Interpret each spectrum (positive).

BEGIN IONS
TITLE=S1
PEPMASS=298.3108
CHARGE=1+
298.3107 100 C19H40NO+ precursor
229.2357 7
228.2323 49 C14H30NO+ (C5H10 lost)
158.1535 3 C9H20NO+
END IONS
Ion formula C19H40NO+; adduct and structure open. Confidence 1.00. Retention 289 s.

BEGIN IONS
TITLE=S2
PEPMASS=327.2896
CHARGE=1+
317.2004 15
263.2368 56 C18H31O+ (C2H8O2 lost)
246.2303 16
245.2281 95
219.2116 22
189.1647 16
181.1578 14 C12H21O+
179.1788 16 C13H23+
175.1501 40
167.1454 13
165.1633 22 C12H21+
165.1265 13 C11H17O+
163.1482 37 C12H19+
161.1319 100 C12H17+
151.1118 23 C10H15O+
149.1316 42 C11H17+
148.1198 15
147.1166 91 C11H15+
END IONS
Ion C20H39O3+, likely [M+H]+ of C20H38O3; structure open. Confidence 0.98. Retention 260 s.

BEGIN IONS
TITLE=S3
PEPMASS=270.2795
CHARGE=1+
270.2799 100 C17H36NO+ precursor
229.2353 16
228.2321 92 C14H30NO+ (C3H6 lost)
END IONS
Ion C17H36NO+, likely [M+H]+ of C17H35NO; structure open. Likely class: Fatty Acyls. Confidence 0.99. Retention 246 s.

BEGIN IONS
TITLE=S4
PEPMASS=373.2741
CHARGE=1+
356.2664 30
355.2630 100 C24H35O2+ (H2O lost)
299.0606 10
298.3111 84
285.0097 39
266.9993 19
254.2050 11
247.1695 13 C16H23O2+
245.1543 13 C16H21O2+
228.2326 11
227.1789 14 C17H23+
213.1641 26 C16H21+
199.1471 17 C15H19+
185.1309 11
171.1160 14 C13H15+
159.1167 20 C12H15+
147.1165 12 C11H15+
145.1005 28 C11H13+
END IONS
Ion formula C24H37O3+; adduct and structure open. Confidence 1.00. Retention 286 s.

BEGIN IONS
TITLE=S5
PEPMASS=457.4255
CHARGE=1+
455.3142 7
247.2269 22 C14H31O3+
230.2198 17
229.2165 100 C14H29O2+
212.2089 5
211.2057 36 C14H27O+
END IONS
Ion formula C28H57O4+; adduct and structure open. Confidence 0.99. Retention 236 s.

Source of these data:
Instrument: maXis
Study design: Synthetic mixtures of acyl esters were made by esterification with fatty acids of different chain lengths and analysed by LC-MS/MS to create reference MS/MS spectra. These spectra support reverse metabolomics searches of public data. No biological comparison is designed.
Sample: method: LC-MS/MS, maXis Q-ToF, positive mode; run type: standard; material: synthetic acyl ester mixture with fatty acid C14:0
Dataset: Synthetic mixtures of acyl esters
MassIVE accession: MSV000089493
